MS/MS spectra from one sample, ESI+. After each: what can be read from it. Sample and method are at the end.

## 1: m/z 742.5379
strong (>30%): 601.5192 [C39H69O4+ loss of C2H8NO4P] 602.5242 [C39H70O4+•]
medium (5-30%): 109.1010 [C8H13+] 164.0088 184.0731 [C5H15NO4P+] 263.2371 [C18H31O+] 265.2529 [C18H33O+] 306.2828 337.2760 599.5027 [C39H67O4+ loss of C2H10NO4P] 600.5096 [C35H71NO4P+ loss of C6H6O4] 603.5267 739.5082
weak (<5%): 81.0709 95.0858 [C7H11+] 120.9655 123.1164 135.1172 149.1332 308.2972 339.2906 576.5107 [C33H71NO4P+ loss of C8H6O4] 598.4901 696.4686
Call: Ion formula C41H77NO8P+; adduct and structure open. Class: Glycerophospholipids. Retention time: 8.3 min.

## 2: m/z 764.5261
strong (>30%): 184.0738 [C5H15NO4P+]
medium (5-30%): 120.9655 164.0086 185.0768 601.5226 [C42H67NO+•] 623.4991 624.5065 721.4810 [C41H70O8P+ loss of C2H5N] 761.4840 761.5837 762.5001 764.5218 [precursor]
weak (<5%): 125.0005 192.0066 502.3268 575.5076 578.5342 602.5156 [C38H68NO4+ loss of C5H7O4P] 626.5212 722.4762 [C40H69NO8P+ loss of C3H6] 762.4371
Call: Level 4: C43H75NO8P+. Retention time: 8.5 min.

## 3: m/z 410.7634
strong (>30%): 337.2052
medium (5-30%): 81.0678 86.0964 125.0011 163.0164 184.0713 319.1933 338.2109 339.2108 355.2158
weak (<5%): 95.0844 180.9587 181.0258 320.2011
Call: No annotation. Retention time: 8.3 min.

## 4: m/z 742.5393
strong (>30%): 601.5201 [C39H69O4+ loss of C2H8NO4P] 602.5238
medium (5-30%): 184.0735 [C5H15NO4P+] 263.2366 [C18H31O+] 265.2526 [C18H33O+] 306.2791 [C20H36NO+] 307.2816 337.2731 [C21H37O3+] 599.5021 [C39H67O4+ loss of C2H10NO4P] 603.5294
weak (<5%): 95.0852 109.1004 308.2941 339.2885
Call: Ion formula C41H77NO8P+; adduct and structure open. Class: Glycerophospholipids. Retention time: 9.1 min.

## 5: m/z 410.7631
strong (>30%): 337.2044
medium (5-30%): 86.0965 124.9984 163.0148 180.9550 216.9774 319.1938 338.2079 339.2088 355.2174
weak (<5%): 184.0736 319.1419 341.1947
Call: No annotation. Retention time: 8.4 min.

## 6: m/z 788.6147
strong (>30%): 184.0733 [C5H15NO4P+]
medium (5-30%): 185.0766 186.0782
weak (<5%): 785.5775 788.6163 [precursor]
Call: Fragments are those of a phosphatidylcholine. Mass fits PC 36:1, C44H86NO8P, as [M+H]+. Sum composition; the individual chains are not resolved. Retention time: 9.0 min.

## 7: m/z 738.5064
strong (>30%): 164.0086 [C2H8NNaO4P+] 575.5068 597.4879 599.5038 600.5081 601.5173 [C37H70NaO4+ loss of C2H4NO4P] 695.4660 738.5067 [precursor]
medium (5-30%): 120.9663 123.1170 [C9H15+] 145.9984 [C2H6NNaO3P+] 184.0736 263.2378 304.2654 306.2799 [C20H36NO+] 307.2849 337.2740 [C21H37O3+] 439.2199 576.5076 577.5146 [C35H70NaO4+ loss of C4H4NO4P] 598.4882 602.5197 696.4696 697.4739
weak (<5%): 109.1007 [C8H13+] 239.2372 [C16H31O+] 304.2338 615.4924
Call: Ion formula C39H74NNaO8P+; adduct and structure open. Class: Glycerophospholipids. Retention time: 8.2 min.

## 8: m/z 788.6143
strong (>30%): 184.0736 [C5H15NO4P+]
medium (5-30%): 185.0766 186.0782 785.5787
Call: [M+H]+ of PC 36:1, C44H86NO8P (rule-based lipid annotation). Retention time: 8.7 min.

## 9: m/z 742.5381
strong (>30%): 601.5191 [C39H69O4+ loss of C2H8NO4P] 602.5220
medium (5-30%): 164.0074 184.0734 [C5H15NO4P+] 263.2368 [C18H31O+] 306.2798 [C20H36NO+] 599.5038 [C39H67O4+ loss of C2H10NO4P] 600.5035 603.5261
weak (<5%): 95.0848 109.1017 120.9659 123.1163 135.1176 [C10H15+] 265.2532 [C18H33O+] 308.2933 337.2750 598.4848 739.5085
Call: Ion formula C41H77NO8P+; adduct and structure open. Class: Glycerophospholipids. Retention time: 8.4 min.

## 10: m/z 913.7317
strong (>30%): 191.1798 [C14H23+] 411.3625 [C29H47O+] 439.3571 [C30H47O2+] 440.3608
medium (5-30%): 163.1479 [C12H19+] 189.1635 [C14H21+] 192.1834 203.1799 [C15H23+] 205.1946 [C15H25+] 217.1956 [C16H25+] 249.1849 [C16H25O2+] 250.1882 393.3528 412.3671
weak (<5%): 221.1897 231.2099 235.1681 [C15H23O2+] 247.1702 441.3662
Call: Ion formula C60H97O6+; adduct and structure open. Retention time: 8.1 min.

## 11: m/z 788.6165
strong (>30%): 184.0737 [C5H15NO4P+]
medium (5-30%): 185.0769 186.0779 785.5810
Call: Lipid: PC 36:1 (C44H86NO8P, [M+H]+). Sum composition; the individual chains are not resolved. Retention time: 8.8 min.

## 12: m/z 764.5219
strong (>30%): 164.0085 [C2H8NNaO4P+] 184.0731
medium (5-30%): 120.9669 125.0032 185.0761 601.5123 602.5270 623.5012 624.4980 721.4774 [C39H71NaO8P+ loss of C2H5N] 761.4858 762.4914 764.5173 [precursor]
weak (<5%): 151.1489 186.0837 577.5199 [C37H69O4+ loss of C4H7NNaO4P] 578.5109 599.5093 621.4875 677.4189 722.4695 723.5012
Call: Ion formula C41H76NNaO8P+; adduct and structure open. Class: Glycerophospholipids. Retention time: 8.6 min.

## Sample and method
Source given for the study: food metagenome
MS platform: maXis
Preparation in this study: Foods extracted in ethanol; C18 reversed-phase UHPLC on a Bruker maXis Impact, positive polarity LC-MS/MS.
Dose: 10x dilution
Method: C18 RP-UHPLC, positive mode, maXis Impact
Material: food
Extract: ethanol
Title: FOOD Project - Plate 1
Tags: Global FoodOmics, plate_1, simple and complex
Repository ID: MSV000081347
